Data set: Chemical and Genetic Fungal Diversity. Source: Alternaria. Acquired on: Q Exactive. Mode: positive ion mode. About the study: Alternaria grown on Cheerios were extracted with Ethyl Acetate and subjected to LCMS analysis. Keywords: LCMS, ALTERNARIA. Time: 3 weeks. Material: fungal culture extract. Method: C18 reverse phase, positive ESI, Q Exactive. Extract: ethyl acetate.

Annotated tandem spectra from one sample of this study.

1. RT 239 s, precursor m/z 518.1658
[142.050:3]|[153.091:6] [C9H13O2+]|[181.086:4] [C10H13O3+]|[198.113:100] [C10H16NO3+]|[199.116:6]|[231.065:6] [C13H11O4+]|[257.045:2]|[303.050:19] [C15H11O7+]
-> Formula only (level 4): ion C25H28NO11+; adduct uncertain.

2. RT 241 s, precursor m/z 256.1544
[99.044:19] [C5H7O2+ (C8H15NO2 lost)]|[133.101:13] [C10H13+ (C3H9NO4 lost)]|[161.096:28] [C11H13O+ (C2H9NO3 lost)]|[175.112:48] [C12H15O+ (CH7NO3 lost)]|[177.127:15] [C12H17O+ (CH5NO3 lost)]|[179.107:8] [C11H15O2+ (C2H7NO2 lost)]|[193.122:43] [C12H17O2+ (CH5NO2 lost)]|[201.091:7]|[203.107:57] [C13H15O2+ (2 H2O + NH3 lost)]|[221.117:100] [C13H17O3+ (H2O + NH3 lost)]|[222.121:8]|[229.086:13]|[239.070:10]|[239.128:75] [C13H19O4+ (NH3 lost)]
-> C13H22NO4+; most likely C13H18O4 as [M+NH4]+. No structure assigned. Estimated probability 0.98.
Ranked candidates for C13H18O4 [M+NH4]+: CC12CCC(O)(CC=CC3CC(=O)OC3C1)O2, p=0.06; CC12CCC(=O)C(CCC(=O)O)C1CCC2=O, p=0.05; something else, p=0.89

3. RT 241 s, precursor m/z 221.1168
[105.070:7] [C8H9+ (C5H8O3 lost)]|[119.086:19] [C9H11+ (C4H6O3 lost)]|[133.101:24] [C10H13+ (C3H4O3 lost)]|[143.086:14] [C11H11+ (C2H6O3 lost)]|[147.117:14] [C11H15+ (C2H2O3 lost)]|[157.101:25] [C12H13+ (CH2O2 + H2O lost)]|[161.096:78] [C11H13O+ (C2H4O2 lost)]|[175.112:88] [C12H15O+ (CH2O2 lost)]|[176.115:6]|[177.127:13] [C12H17O+ (CO2 lost)]|[179.107:8] [C11H15O2+ (C2H2O lost)]|[193.122:6] [C12H17O2+ (CO lost)]|[203.107:44] [C13H15O2+ (H2O lost)]|[221.117:100] [precursor]
-> Level 3: related to the [M+H]+ ion of Terrecyclic Acid, C=C1C(=O)CC2C3CCC(C(=O)O)C12CC3(C)C, with -C2H4 (-28.0313 Da). Formula C13H16O3, [M+H]+. The formula is firmer than the structure. May be an in-source fragment of 2.

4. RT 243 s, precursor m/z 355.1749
[101.023:17] [C4H5O3+]|[133.101:19] [C10H13+]|[145.101:73] [C11H13+]|[159.117:54] [C12H15+ (C6H12O7 lost)]|[161.096:29] [C11H13O+ (C7H14O6 lost)]|[175.112:19] [C12H15O+ (C6H12O6 lost)]|[177.127:43] [C12H17O+ (C6H10O6 lost)]|[179.107:52] [C11H15O2+ (C7H12O5 lost)]|[187.112:20] [C13H15O+ (C5H12O6 lost)]|[195.138:20] [C12H19O2+ (C6H8O5 lost)]|[205.122:100] [C13H17O2+ (C5H10O5 lost)]|[223.133:72] [C13H19O3+ (C5H8O4 lost)]|[301.143:25] [C18H21O4+ (3 H2O lost)]|[319.154:30] [C18H23O5+ (2 H2O lost)]
-> C18H27O7+; most likely C18H26O7 as [M+H]+. No structure assigned. Estimated probability 0.86.

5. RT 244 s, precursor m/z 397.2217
[95.049:75] [C6H7O+]|[95.086:41] [C7H11+]|[107.086:52] [C8H11+]|[109.101:55] [C8H13+]|[145.101:50] [C11H13+]|[197.081:57] [C10H13O4+]|[215.091:40] [C10H15O5+ (C11H18O2 lost)]|[249.148:69] [C15H21O3+ (C6H12O4 lost)]|[325.180:45] [C21H25O3+ (H8O4 lost)]|[343.190:91] [C21H27O4+ (3 H2O lost)]|[351.081:45]|[361.201:100] [C21H29O5+ (2 H2O lost)]|[379.074:61]|[379.211:74] [C21H31O6+ (H2O lost)]
-> Best ion formula, uncertain: C21H33O7+. Estimated probability 0.78.

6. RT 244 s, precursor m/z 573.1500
[338.066:4] [C18H12NO6+]|[438.136:4]|[451.105:5]|[464.115:4]|[466.128:28] [C28H20NO6+ (C2H5NO4 lost)]|[467.134:5]|[479.100:4]|[494.124:8] [C29H20NO7+ (CH5NO3 lost)]|[510.119:10] [C29H20NO8+ (CH5NO2 lost)]|[512.135:8] [C29H22NO8+ (CH3NO2 lost)]|[538.113:17] [C30H20NO9+ (H2O + NH3 lost)]|[541.101:3]|[556.123:100] [C30H22NO10+ (NH3 lost)]|[557.126:18]
-> C30H25N2O10+; most likely C30H21NO10 as [M+NH4]+. No structure assigned. Estimated probability 0.96.

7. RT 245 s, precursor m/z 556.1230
[235.060:6] [C12H11O5+]|[338.066:7] [C18H12NO6+]|[438.135:7]|[451.104:11] [C27H17NO6+•]|[464.116:6]|[466.128:44] [C28H20NO6+ (C2H2O4 lost)]|[467.135:7]|[479.100:7] [C28H17NO7+•]|[494.123:12] [C29H20NO7+ (CH2O3 lost)]|[510.118:13] [C29H20NO8+ (CH2O2 lost)]|[512.134:10] [C29H22NO8+ (CO2 lost)]|[538.113:15] [C30H20NO9+ (H2O lost)]|[541.101:5] [C29H19NO10+•]|[556.123:100] [precursor]
-> C30H22NO10+; most likely C30H21NO10 as [M+H]+. No structure assigned. Estimated probability 0.98.

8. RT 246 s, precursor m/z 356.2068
[62.060:54]|[74.096:34]|[133.101:30] [C10H13+]|[145.101:68] [C11H13+]|[159.117:62] [C12H15+ (C6H15NO6 lost)]|[161.096:55] [C11H13O+ (C7H17NO5 lost)]|[177.127:74] [C12H17O+ (C6H13NO5 lost)]|[179.107:54] [C11H15O2+ (C7H15NO4 lost)]|[205.122:58] [C13H17O2+ (C5H13NO4 lost)]|[223.132:37] [C13H19O3+ (C5H11NO3 lost)]|[303.159:100] [C18H23O4+ (2 H2O + NH3 lost)]|[320.258:46]|[321.170:96] [C18H25O5+ (H2O + NH3 lost)]|[337.155:38]
-> Ion formula C18H30NO6+; adduct and structure open. Estimated probability 1.00.

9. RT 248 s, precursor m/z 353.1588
[85.028:37] [C4H5O2+]|[119.086:40] [C9H11+]|[133.101:37] [C10H13+]|[161.096:87] [C11H13O+ (C7H12O6 lost)]|[175.112:48] [C12H15O+ (C6H10O6 lost)]|[177.127:69] [C12H17O+ (C6H8O6 lost)]|[179.107:65] [C11H15O2+ (C7H10O5 lost)]|[221.117:38] [C13H17O3+ (C5H8O4 lost)]|[253.122:33] [C17H17O2+ (CH8O5 lost)]|[271.133:44] [C17H19O3+ (CH6O4 lost)]|[289.143:39] [C17H21O4+ (CH2O2 + H2O lost)]|[299.128:43] [C18H19O4+ (3 H2O lost)]|[317.138:100] [C18H21O5+ (2 H2O lost)]|[335.149:42] [C18H23O6+ (H2O lost)]
-> Ion formula C18H25O7+; adduct and structure open. Estimated probability 0.99.

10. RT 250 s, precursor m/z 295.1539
[67.054:6] [C5H7+]|[95.049:6] [C6H7O+]|[95.086:86] [C7H11+]|[127.039:12] [C6H7O3+ (C10H16O2 lost)]|[153.055:100] [C8H9O3+ (C8H14O2 lost)]|[171.117:5] [C13H15+ (C3H8O5 lost)]|[213.127:10] [C15H17O+ (CH6O4 lost)]|[231.138:7] [C15H19O2+ (CH2O2 + H2O lost)]|[241.122:6] [C16H17O2+ (3 H2O lost)]|[249.148:9] [C15H21O3+ (CH2O2 lost)]|[258.084:10]|[259.092:5]|[259.133:5] [C16H19O3+ (2 H2O lost)]|[295.154:8] [precursor]
-> Ion formula C16H23O5+; adduct and structure open. Estimated probability 1.00.

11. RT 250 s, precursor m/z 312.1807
[95.086:48] [C7H11+]|[123.081:3]|[153.055:100] [C8H9O3+ (C8H17NO2 lost)]|[154.058:4]|[168.102:11] [C9H14NO2+ (C7H12O3 lost)]|[171.117:3]|[213.128:8] [C15H17O+ (CH9NO4 lost)]|[231.138:6] [C15H19O2+ (CH7NO3 lost)]|[241.122:7] [C16H17O2+ (H9NO3 lost)]|[249.148:9] [C15H21O3+ (CH5NO2 lost)]|[259.133:7] [C16H19O3+ (2 H2O + NH3 lost)]|[270.076:3]|[277.143:8] [C16H21O4+ (H2O + NH3 lost)]|[295.154:26] [C16H23O5+ (NH3 lost)]
-> C16H26NO5+; most likely C16H22O5 as [M+NH4]+. No structure assigned. Estimated probability 0.98.

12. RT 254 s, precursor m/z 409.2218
[93.070:38] [C7H9+]|[95.086:45] [C7H11+]|[107.086:35] [C8H11+]|[121.065:58] [C8H9O+]|[121.101:26]|[123.044:42] [C7H7O2+]|[123.080:37] [C8H11O+]|[139.039:27] [C7H7O3+]|[145.101:28] [C11H13+]|[153.055:100] [C8H9O3+]|[201.127:39] [C14H17O+]|[219.138:97] [C14H19O2+ (C8H14O5 lost)]|[358.134:31]|[376.145:29]
-> C22H33O7+; most likely C22H32O7 as [M+H]+. No structure assigned. Estimated probability 0.96.

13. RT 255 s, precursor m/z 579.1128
[245.044:6] [C13H9O5+]|[391.118:6] [C23H19O6+ (C6H4O7 lost)]|[417.096:8] [C24H17O7+ (C5H6O6 lost)]|[419.112:8] [C24H19O7+ (C5H4O6 lost)]|[443.113:9] [C26H19O7+ (C3H4O6 lost)]|[445.090:13]|[471.107:26] [C27H19O8+ (C2H4O5 lost)]|[487.103:7] [C27H19O9+ (C2H4O4 lost)]|[499.102:20] [C28H19O9+ (CH4O4 lost)]|[517.113:14] [C28H21O10+ (CH2O3 lost)]|[533.108:31] [C28H21O11+ (CH2O2 lost)]|[534.110:5]|[561.103:8] [C29H21O12+ (H2O lost)]|[579.112:100] [precursor]
-> C29H23O13+; most likely C29H22O13 as [M+H]+. No structure assigned. Estimated probability 0.97.

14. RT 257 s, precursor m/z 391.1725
[57.070:5] [C4H9+]|[71.086:9] [C5H11+]|[145.101:3]|[149.023:53] [C8H5O3+]|[167.034:7] [C8H7O4+]|[168.102:5]|[173.132:3]|[272.092:3]|[336.004:6]|[345.016:4]|[350.055:3]|[359.146:95] [C18H24NaO6+ (CH4O lost)]|[360.150:12]|[391.172:100] [precursor]
-> C19H28NaO7+; most likely C19H28O7 as [M+Na]+. No structure assigned. Estimated probability 0.97.

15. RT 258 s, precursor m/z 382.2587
[109.101:7] [C8H13+]|[145.101:8] [C11H13+]|[147.117:7] [C11H15+]|[150.055:14] [C8H8NO2+]|[159.117:13] [C12H15+]|[161.133:8] [C12H17+]|[187.148:30] [C14H19+ (C7H17NO5 lost)]|[201.164:100] [C15H21+ (C6H15NO5 lost)]|[202.167:11]|[223.144:19]|[251.139:8]|[329.211:10] [C21H29O3+ (2 H2O + NH3 lost)]|[347.221:72] [C21H31O4+ (H2O + NH3 lost)]|[348.225:12]
-> C21H36NO5+; most likely C21H32O5 as [M+NH4]+. No structure assigned. Estimated probability 0.99.

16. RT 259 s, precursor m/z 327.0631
[173.060:6] [C11H9O2+ (C4H7ClO4 lost)]|[212.083:8]|[227.070:5] [C14H11O3+ (CH5ClO3 lost)]|[228.078:5]|[232.029:6]|[247.052:17] [C14H12ClO2+ (CH4O4 lost)]|[256.073:23] [C15H12O4+•]|[263.047:20] [C14H12ClO3+ (CH2O2 + H2O lost)]|[265.063:6] [C14H14ClO3+ (CH2O3 lost)]|[273.031:6] [C15H10ClO3+ (3 H2O lost)]|[276.019:5]|[291.042:100] [C15H12ClO4+ (2 H2O lost)]|[292.045:8]|[309.053:18] [C15H14ClO5+ (H2O lost)]
-> C15H16ClO6+; most likely C15H15ClO6 as [M+H]+. No structure assigned. Estimated probability 0.98.

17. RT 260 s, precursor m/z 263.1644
[143.086:15] [C11H11+ (C5H12O3 lost)]|[147.117:14] [C11H15+ (C5H8O3 lost)]|[157.101:29] [C12H13+ (C4H10O3 lost)]|[159.080:12]|[173.096:100] [C12H13O+ (C4H10O2 lost)]|[175.112:19] [C12H15O+ (C4H8O2 lost)]|[185.096:14] [C13H13O+ (C3H10O2 lost)]|[185.132:25] [C14H17+ (C2H6O3 lost)]|[199.148:15] [C15H19+ (CH2O2 + H2O lost)]|[203.107:17] [C13H15O2+ (C3H8O lost)]|[217.159:21] [C15H21O+ (CH2O2 lost)]|[227.143:25] [C16H19O+ (2 H2O lost)]|[245.154:56] [C16H21O2+ (H2O lost)]|[263.165:25] [precursor]
-> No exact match. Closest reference: parthenolide, C=C1C(=O)OC2C1CCC(C)=CCCC1(C)OC21 ([M+H]+ 249.1485), shifted by +14.0157 (+CH2). Likely C16H22O3, observed as [M+H]+. The formula is firmer than the structure.

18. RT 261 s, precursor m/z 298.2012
[58.065:27]|[81.070:13] [C6H9+]|[95.086:14] [C7H11+]|[157.101:18] [C12H13+ (C4H15NO4 lost)]|[173.096:49]|[175.112:13]|[185.092:36]|[185.132:21] [C14H17+ (C2H11NO4 lost)]|[199.148:11] [C15H19+ (CH9NO4 lost)]|[203.107:19] [C13H15O2+ (C3H13NO2 lost)]|[217.159:21] [C15H21O+ (CH7NO3 lost)]|[227.143:19] [C16H19O+ (H9NO3 lost)]|[245.154:80] [C16H21O2+ (2 H2O + NH3 lost)]|[263.164:100] [C16H23O3+ (H2O + NH3 lost)]
-> Ion formula C16H28NO4+; adduct and structure open. Estimated probability 1.00.

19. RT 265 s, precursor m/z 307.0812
[134.097:8]|[193.050:7] [C10H9O4+ (C5H6O3 lost)]|[203.070:11] [C12H11O3+ (C3H4O4 lost)]|[215.070:16] [C13H11O3+ (C2H4O4 lost)]|[217.086:16] [C13H13O3+ (C2H2O4 lost)]|[233.081:22] [C13H13O4+ (C2H2O3 lost)]|[243.065:100] [C14H11O4+ (CH2O2 + H2O lost)]|[244.069:8]|[245.081:18] [C14H13O4+ (CH2O3 lost)]|[261.076:61] [C14H13O5+ (CH2O2 lost)]|[262.079:6]|[271.060:20] [C15H11O5+ (2 H2O lost)]|[279.087:6] [C14H15O6+ (CO lost)]|[289.071:21] [C15H13O6+ (H2O lost)]
-> Ion formula C15H15O7+; adduct and structure open. Estimated probability 1.00.

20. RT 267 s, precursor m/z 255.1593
[121.101:4]|[135.080:6] [C9H11O+ (C5H12O3 lost)]|[149.096:4] [C10H13O+ (C4H10O3 lost)]|[163.148:9]|[173.133:5]|[181.086:5] [C10H13O3+ (C4H10O lost)]|[191.143:31] [C13H19O+ (CH2O2 + H2O lost)]|[195.138:11] [C12H19O2+ (C2H4O2 lost)]|[209.154:15] [C13H21O2+ (CH2O2 lost)]|[219.138:48] [C14H19O2+ (2 H2O lost)]|[220.141:4]|[237.148:100] [C14H21O3+ (H2O lost)]|[238.152:9]|[241.019:4]
-> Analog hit: Loliolide | CC1(C)CC(O)CC2(C)OC(=O)C=C12 | [M+H]+ | delta +58.0419 | +C3H6O. Formula C14H22O4, [M+H]+. Treat the relationship as a lead only.

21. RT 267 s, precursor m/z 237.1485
[107.086:10] [C8H11+ (C6H10O3 lost)]|[121.101:10]|[135.080:16] [C9H11O+ (C5H10O2 lost)]|[149.096:13] [C10H13O+ (C4H8O2 lost)]|[163.148:20] [C12H19+ (C2H2O3 lost)]|[173.133:12] [C13H17+ (CH2O2 + H2O lost)]|[181.086:6] [C10H13O3+ (C4H8 lost)]|[191.143:75] [C13H19O+ (CH2O2 lost)]|[195.138:17] [C12H19O2+ (C2H2O lost)]|[196.096:23]|[209.154:7] [C13H21O2+ (CO lost)]|[219.138:100] [C14H19O2+ (H2O lost)]|[220.141:7]|[237.148:82] [precursor]
-> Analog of Terrecyclic Acid (C=C1C(=O)CC2C3CCC(C(=O)O)C12CC3(C)C); mass difference -12.0000, -C. Ion C14H21O3+, neutral C14H20O3. The scaffold is a hypothesis. Possibly an in-source product of 20.

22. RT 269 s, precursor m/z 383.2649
[58.065:25] [C3H8N+]|[100.112:100] [C6H14N+]|[115.087:17] [C5H11N2O+]|[143.082:51] [C6H11N2O2+]|[185.129:7] [C9H17N2O2+ (C10H18N2O2 lost)]|[203.104:10]|[213.196:6] [C12H25N2O+ (C7H10N2O3 lost)]|[238.155:18] [C12H20N3O2+ (C7H15NO2 lost)]|[270.181:24] [C13H24N3O3+ (C6H11NO lost)]|[280.202:7] [C15H26N3O2+ (C4H9NO2 lost)]|[295.201:7] [C16H27N2O3+ (C3H8N2O lost)]|[314.182:14]|[343.151:28]|[383.265:22] [precursor]
-> C19H35N4O4+; most likely C19H34N4O4 as [M+H]+. No structure assigned. Estimated probability 0.99.

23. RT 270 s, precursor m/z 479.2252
[85.066:6]|[104.107:15]|[118.032:9]|[198.113:6]|[425.194:16]|[437.216:20]|[438.219:10]|[442.267:11]|[443.204:59]|[444.208:9]|[461.215:100] [C23H34NaO8+ (H2O lost)]|[461.285:6]|[462.218:17]|[479.224:81] [precursor]
-> C23H36NaO9+; most likely C23H36O9 as [M+Na]+. No structure assigned. Estimated probability 0.92.

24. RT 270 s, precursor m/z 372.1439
[255.065:2]|[271.084:5]|[272.091:4]|[294.076:2]|[310.107:8] [C18H16NO4+ (C2H6O2 lost)]|[318.112:2]|[336.123:20] [C20H18NO4+ (2 H2O lost)]|[337.126:3]|[354.133:100] [C20H20NO5+ (H2O lost)]|[355.137:15]
-> C20H22NO6+; most likely C20H21NO6 as [M+H]+. No structure assigned. Estimated probability 0.96.

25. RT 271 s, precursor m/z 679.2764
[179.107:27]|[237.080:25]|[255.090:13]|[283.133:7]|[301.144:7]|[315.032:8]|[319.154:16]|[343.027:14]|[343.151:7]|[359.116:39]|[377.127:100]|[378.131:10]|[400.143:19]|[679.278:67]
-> No annotation.

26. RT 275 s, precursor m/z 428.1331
[150.055:4]|[227.070:2]|[229.086:6] [C14H13O3+ (C8H9NO5 lost)]|[245.081:2]|[255.065:20] [C15H11O4+ (C7H11NO4 lost)]|[273.076:100] [C15H13O5+ (C7H9NO3 lost)]|[274.079:9]|[291.086:13] [C15H15O6+ (C7H7NO2 lost)]|[357.169:2]|[375.180:3]|[409.273:2]|[410.124:2]
-> Ion formula C22H22NO8+; adduct and structure open. Estimated probability 0.98.

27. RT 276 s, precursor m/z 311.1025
[233.071:3]|[256.181:5]|[261.066:3]|[265.097:3]|[279.077:3]|[293.092:100] [C17H13N2O3+ (H2O lost)]|[294.095:10]|[311.103:45] [precursor]
-> Ion formula C17H15N2O4+; adduct and structure open. Estimated probability 1.00.

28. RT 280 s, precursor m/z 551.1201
[195.029:5] [C9H7O5+]|[415.118:5] [C25H19O6+ (C3H4O6 lost)]|[443.112:10] [C26H19O7+ (C2H4O5 lost)]|[445.091:20] [C25H17O8+ (C3H6O4 lost)]|[456.084:9]|[471.107:43] [C27H19O8+ (CH4O4 lost)]|[472.112:6]|[487.103:8] [C27H19O9+ (CH2O2 + H2O lost)]|[489.118:19] [C27H21O9+ (CH2O3 lost)]|[515.097:65] [C28H19O10+ (2 H2O lost)]|[516.101:10]|[533.108:100] [C28H21O11+ (H2O lost)]|[534.112:17]|[551.119:71] [precursor]
-> Ion formula C28H23O12+; adduct and structure open. Estimated probability 0.93.

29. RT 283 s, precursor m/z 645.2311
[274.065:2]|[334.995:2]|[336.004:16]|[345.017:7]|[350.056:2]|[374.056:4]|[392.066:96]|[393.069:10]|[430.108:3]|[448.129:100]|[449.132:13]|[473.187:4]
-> No confident match or formula.

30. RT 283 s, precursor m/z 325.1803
[62.060:16]|[93.070:15] [C7H9+]|[107.049:19] [C7H7O+]|[157.065:20] [C11H9O+ (C10H16O2 lost)]|[159.081:17] [C11H11O+ (C10H14O2 lost)]|[171.080:51] [C12H11O+ (C9H14O2 lost)]|[185.096:70] [C13H13O+ (C8H12O2 lost)]|[211.112:26] [C15H15O+ (C6H10O2 lost)]|[213.127:19] [C15H17O+ (C6H8O2 lost)]|[223.112:25] [C16H15O+ (C5H10O2 lost)]|[225.127:33] [C16H17O+ (C5H8O2 lost)]|[279.174:45] [C20H23O+ (CH2O2 lost)]|[307.169:34] [C21H23O2+ (H2O lost)]|[325.180:100] [precursor]
-> Ion formula C21H25O3+; adduct and structure open. Estimated probability 1.00.

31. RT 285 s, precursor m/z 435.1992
[134.096:4]|[143.081:2]|[287.162:6] [C16H24NaO3+ (C5H8O5 lost)]|[355.188:9] [C20H28NaO4+ (CH4O4 lost)]|[371.182:7] [C20H28NaO5+ (CH2O2 + H2O lost)]|[378.050:2]|[398.165:4]|[399.177:39]|[400.181:6]|[403.209:3]|[416.176:13]|[417.188:100] [C21H30NaO7+ (H2O lost)]|[418.191:14]|[435.193:34]
-> C21H32NaO8+; most likely C21H32O8 as [M+Na]+. No structure assigned. Estimated probability 0.96.

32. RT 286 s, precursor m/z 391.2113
[57.070:10] [C4H9+]|[71.086:16] [C5H11+]|[95.049:8] [C6H7O+]|[101.060:12] [C5H9O2+]|[145.101:13] [C11H13+]|[149.023:100] [C8H5O3+]|[159.117:17] [C12H15+]|[167.034:14] [C8H7O4+]|[173.133:9] [C13H17+]|[201.164:45] [C15H21+ (C7H10O6 lost)]|[285.185:10] [C19H25O2+ (C3H6O4 lost)]|[336.004:15]|[345.016:10]|[391.211:19] [precursor]
-> Ion formula C22H31O6+; adduct and structure open. Estimated probability 0.99.

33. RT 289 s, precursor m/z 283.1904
[69.070:100] [C5H9+]|[81.070:35] [C6H9+]|[95.086:34] [C7H11+ (C9H16O4 lost)]|[109.101:54] [C8H13+ (C8H14O4 lost)]|[111.117:58] [C8H15+ (C8H12O4 lost)]|[145.101:34] [C11H13+ (C5H14O4 lost)]|[146.024:54]|[147.117:32] [C11H15+ (C5H12O4 lost)]|[159.117:32]|[164.034:67]|[187.148:44] [C14H19+ (C2H8O4 lost)]|[247.169:75] [C16H23O2+ (2 H2O lost)]|[265.061:66]|[265.180:51] [C16H25O3+ (H2O lost)]
-> C16H27O4+; most likely C16H26O4 as [M+H]+. No structure assigned. Estimated probability 0.93.
